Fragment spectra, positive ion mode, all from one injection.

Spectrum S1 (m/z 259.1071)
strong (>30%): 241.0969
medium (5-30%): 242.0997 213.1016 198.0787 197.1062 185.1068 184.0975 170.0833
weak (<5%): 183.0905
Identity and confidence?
Formula C14H14N2O3 ([M+H]+), rings plus double bonds: 9. No structure assigned. It comes off at 183 s.
Peak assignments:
- m/z 241.0969 C14H13N2O2+ loss of H2O
- m/z 213.1016 C13H13N2O+ loss of CH2O2
- m/z 198.0787 C12H10N2O+•
- m/z 197.1062 C13H13N2+ loss of CH2O3
- m/z 185.1068 C12H13N2+ loss of C2H2O3
- m/z 183.0905 C12H11N2+ loss of C2H4O3
- m/z 170.0833 C11H10N2+•

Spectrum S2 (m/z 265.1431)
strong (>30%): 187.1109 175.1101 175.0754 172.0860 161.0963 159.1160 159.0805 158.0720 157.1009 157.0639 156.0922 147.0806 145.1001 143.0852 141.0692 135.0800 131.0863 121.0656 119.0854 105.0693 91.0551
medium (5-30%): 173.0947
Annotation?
C15H21O4+; most likely C15H20O4 as [M+H]+. No structure assigned. (p = 0.92). It comes off at 183 s.
Peak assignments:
- m/z 187.1109 C13H15O+ loss of C2H6O3
- m/z 175.1101 C12H15O+ loss of C3H6O3
- m/z 175.0754 C11H11O2+ loss of C4H10O2
- m/z 173.0947 C12H13O+ loss of C3H8O3
- m/z 161.0963 C11H13O+
- m/z 159.1160 C12H15+
- m/z 159.0805 C11H11O+
- m/z 158.0720 C11H10O+•
- m/z 157.1009 C12H13+
- m/z 156.0922 C12H12+•
- m/z 147.0806 C10H11O+
- m/z 145.1001 C11H13+
- m/z 143.0852 C11H11+
- m/z 141.0692 C11H9+
- m/z 135.0800 C9H11O+
- m/z 119.0854 C9H11+
- m/z 105.0693 C8H9+

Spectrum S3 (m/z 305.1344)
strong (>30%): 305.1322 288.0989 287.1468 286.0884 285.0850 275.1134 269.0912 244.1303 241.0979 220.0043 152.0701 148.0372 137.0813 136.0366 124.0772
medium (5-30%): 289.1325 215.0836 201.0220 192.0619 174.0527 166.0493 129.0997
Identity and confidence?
Unassigned. It comes off at 184 s.

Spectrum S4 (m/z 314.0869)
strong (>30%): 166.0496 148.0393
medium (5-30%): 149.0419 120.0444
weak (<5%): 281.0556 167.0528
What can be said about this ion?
C13H16NO8+; most likely C13H15NO8 as [M+H]+. No structure assigned. (p = 0.98). It comes off at 185 s.
Peak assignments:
- m/z 166.0496 C8H8NO3+
- m/z 148.0393 C8H6NO2+
- m/z 120.0444 C7H6NO+

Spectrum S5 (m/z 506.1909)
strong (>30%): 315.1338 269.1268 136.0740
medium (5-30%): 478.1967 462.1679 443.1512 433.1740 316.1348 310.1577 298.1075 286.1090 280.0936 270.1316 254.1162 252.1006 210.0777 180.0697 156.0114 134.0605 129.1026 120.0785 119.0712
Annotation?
C27H28N3O7+; most likely C27H27N3O7 as [M+H]+. No structure assigned. Likely class: Carboxylic acids and derivatives. (p = 0.95). It comes off at 187 s.
Chance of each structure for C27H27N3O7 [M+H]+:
- NC1Cc2ccc(O)c(c2)Oc2ccc(cc2)CC(C(=O)O)NC(=O)C(Cc2ccc(O)cc2)NC1=O (in silico), p=0.14
- NC1Cc2ccc(cc2)Oc2cc(ccc2O)CC(C(=O)O)N=C(O)C(Cc2ccc(O)cc2)N=C1O (in silico), p=0.03
- something else, p=0.83
Peak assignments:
- m/z 478.1967 C26H28N3O6+ loss of CO
- m/z 433.1740 C25H25N2O5+ loss of C2H3NO2
- m/z 315.1338 C17H19N2O4+
- m/z 298.1075 C17H16NO4+
- m/z 269.1268 C16H17N2O2+
- m/z 254.1162 C16H16NO2+
- m/z 252.1006 C16H14NO2+
- m/z 210.0777 C13H10N2O+•
- m/z 136.0740 C8H10NO+
- m/z 129.1026 C6H13N2O+

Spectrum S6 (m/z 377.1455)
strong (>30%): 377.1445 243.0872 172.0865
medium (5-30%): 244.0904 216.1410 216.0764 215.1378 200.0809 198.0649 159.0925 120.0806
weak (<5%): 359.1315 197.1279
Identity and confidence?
Best structure, with high confidence: Riboflavin, Cc1cc2nc3c(=O)[nH]c(=O)nc-3n(CC(O)C(O)C(O)CO)c2cc1C (C17H20N4O6, [M+H]+). Likely class: Pteridines and derivatives. (p = 0.90). It comes off at 191 s.
Chance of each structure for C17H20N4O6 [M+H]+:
- Riboflavin, Cc1cc2nc3c(=O)[nH]c(=O)nc-3n(CC(O)C(O)C(O)CO)c2cc1C, p=0.90
- something else, p=0.10
Peak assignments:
- m/z 377.1445 C17H21N4O6+ precursor
- m/z 359.1315 C17H19N4O5+ loss of H2O
- m/z 243.0872 C12H11N4O2+ from *n1c2nc(=O)[nH]c(=O)c-2nc2cc(C)c(C)cc21
- m/z 216.0764 C11H10N3O2+
- m/z 200.0809 C11H10N3O+
- m/z 198.0649 C11H8N3O+
- m/z 197.1279 C10H17N2O2+
- m/z 172.0865 C10H10N3+
- m/z 120.0806 C8H10N+

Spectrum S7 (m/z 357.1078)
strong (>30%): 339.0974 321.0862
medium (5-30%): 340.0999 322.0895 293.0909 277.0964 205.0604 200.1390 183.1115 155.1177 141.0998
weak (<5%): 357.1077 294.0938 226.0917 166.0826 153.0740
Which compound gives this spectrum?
C18H17N2O6+; most likely C18H16N2O6 as [M+H]+. No structure assigned. (p = 0.94). It comes off at 192 s.
Chance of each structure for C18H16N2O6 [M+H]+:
- minocromil, CCCc1c2nc(C(=O)O)cc(NC)c2cc2c(=O)cc(C(=O)O)oc12, p=0.06
- CC1(C)C=Cc2cc(-c3c(C(=O)O)c(N)[nH]c(=O)c3C(=O)O)ccc2O1, p=0.03
- CCCCc1cc2c(=O)cc(C(=O)O)[nH]c2c2c(=O)cc(C(=O)O)[nH]c12, p=0.03
- something else, p=0.88
Peak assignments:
- m/z 357.1077 C18H17N2O6+ precursor
- m/z 339.0974 C18H15N2O5+ loss of H2O
- m/z 321.0862 C18H13N2O4+ loss of 2 H2O
- m/z 293.0909 C17H13N2O3+ loss of CH2O2 + H2O
- m/z 277.0964 C17H13N2O2+ loss of CH4O4
- m/z 205.0604 C10H9N2O3+

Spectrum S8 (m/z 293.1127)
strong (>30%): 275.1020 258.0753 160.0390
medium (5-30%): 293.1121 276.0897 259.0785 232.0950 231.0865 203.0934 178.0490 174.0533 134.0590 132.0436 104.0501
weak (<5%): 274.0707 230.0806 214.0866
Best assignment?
Ion formula C14H17N2O5+; adduct and structure open. (p = 0.99). It comes off at 195 s.
Peak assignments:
- m/z 293.1121 C14H17N2O5+ precursor
- m/z 275.1020 C14H15N2O4+ loss of H2O
- m/z 258.0753 C14H12NO4+ loss of H2O + NH3
- m/z 232.0950 C13H14NO3+ loss of CH3NO2
- m/z 230.0806 C13H12NO3+ loss of CH5NO2
- m/z 214.0866 C13H12NO2+ loss of CH5NO3
- m/z 178.0490 C9H8NO3+
- m/z 174.0533 C10H8NO2+
- m/z 160.0390 C9H6NO2+
- m/z 134.0590 C8H8NO+
- m/z 132.0436 C8H6NO+
- m/z 104.0501 C7H6N+

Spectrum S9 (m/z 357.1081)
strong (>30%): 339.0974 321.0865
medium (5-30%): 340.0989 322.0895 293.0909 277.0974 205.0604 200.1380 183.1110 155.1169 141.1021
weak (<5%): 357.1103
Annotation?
C18H17N2O6+; most likely C18H16N2O6 as [M+H]+. No structure assigned. (p = 0.96). It comes off at 199 s.
Chance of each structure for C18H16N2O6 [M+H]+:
- minocromil, CCCc1c2nc(C(=O)O)cc(NC)c2cc2c(=O)cc(C(=O)O)oc12, p=0.06
- CC1(C)C=Cc2cc(-c3c(C(=O)O)c(N)[nH]c(=O)c3C(=O)O)ccc2O1, p=0.03
- CCCCc1cc2c(=O)cc(C(=O)O)[nH]c2c2c(=O)cc(C(=O)O)[nH]c12, p=0.03
- something else, p=0.88
Peak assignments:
- m/z 357.1103 C18H17N2O6+ precursor
- m/z 339.0974 C18H15N2O5+ loss of H2O
- m/z 321.0865 C18H13N2O4+ loss of 2 H2O
- m/z 293.0909 C17H13N2O3+ loss of CH2O2 + H2O
- m/z 277.0974 C17H13N2O2+ loss of CH4O4
- m/z 205.0604 C10H9N2O3+

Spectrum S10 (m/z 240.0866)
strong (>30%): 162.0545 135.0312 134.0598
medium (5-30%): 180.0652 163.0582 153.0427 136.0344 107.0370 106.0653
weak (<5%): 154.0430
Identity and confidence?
C11H14NO5+; most likely C11H13NO5 as [M+H]+. No structure assigned. Likely class: Carboxylic acids and derivatives. (p = 0.99). It comes off at 201 s.
Peak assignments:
- m/z 180.0652 C9H10NO3+ loss of C2H4O2
- m/z 162.0545 C9H8NO2+ loss of C2H6O3
- m/z 135.0312 C7H5NO2+•
- m/z 134.0598 C8H8NO+
- m/z 107.0370 C6H5NO+•
- m/z 106.0653 C7H8N+

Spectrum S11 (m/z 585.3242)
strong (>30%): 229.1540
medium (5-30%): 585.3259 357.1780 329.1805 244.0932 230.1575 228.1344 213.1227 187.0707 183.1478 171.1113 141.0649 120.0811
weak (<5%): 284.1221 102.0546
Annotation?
C26H45N6O9+; most likely C26H44N6O9 as [M+H]+. No structure assigned. Likely class: Polypeptides. (p = 0.94). It comes off at 206 s.
Peak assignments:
- m/z 585.3259 C26H45N6O9+ precursor
- m/z 284.1221 C12H18N3O5+
- m/z 229.1540 C11H21N2O3+
- m/z 213.1227 C10H17N2O3+
- m/z 183.1478 C10H19N2O+
- m/z 171.1113 C8H15N2O2+
- m/z 141.0649 C6H9N2O2+
- m/z 120.0811 C8H10N+
- m/z 102.0546 C4H8NO2+

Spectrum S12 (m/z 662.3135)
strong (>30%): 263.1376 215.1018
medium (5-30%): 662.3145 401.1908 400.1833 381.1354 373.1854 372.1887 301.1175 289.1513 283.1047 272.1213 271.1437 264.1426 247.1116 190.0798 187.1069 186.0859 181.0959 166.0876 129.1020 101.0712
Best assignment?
C30H44N7O10+; most likely C30H43N7O10 as [M+H]+. No structure assigned. Likely class: Carboxylic acids and derivatives. (p = 0.93). It comes off at 206 s.
Chance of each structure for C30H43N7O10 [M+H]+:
- CC(C)C(N)C(=O)NC(CC(=O)O)C(=O)NCC(=O)NC(CCC(N)=O)C(=O)N1CCCC1C(=O)NC(Cc1ccccc1)C(=O)O (in silico), p=0.20
- something else, p=0.80
Peak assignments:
- m/z 662.3145 C30H44N7O10+ precursor
- m/z 381.1354 C11H21N6O9+
- m/z 271.1437 C16H19N2O2+
- m/z 263.1376 C14H19N2O3+
- m/z 247.1116 C18H15O+
- m/z 187.1069 C8H15N2O3+
- m/z 186.0859 C7H12N3O3+
- m/z 181.0959 C9H13N2O2+
- m/z 129.1020 C6H13N2O+
- m/z 101.0712 C4H9N2O+

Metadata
Listed for the study as a whole: Homo sapiens, Rattus norvegicus
Instrument: maXis
Preparation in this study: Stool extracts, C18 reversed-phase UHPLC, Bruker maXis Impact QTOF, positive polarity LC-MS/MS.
Material: stool
Method: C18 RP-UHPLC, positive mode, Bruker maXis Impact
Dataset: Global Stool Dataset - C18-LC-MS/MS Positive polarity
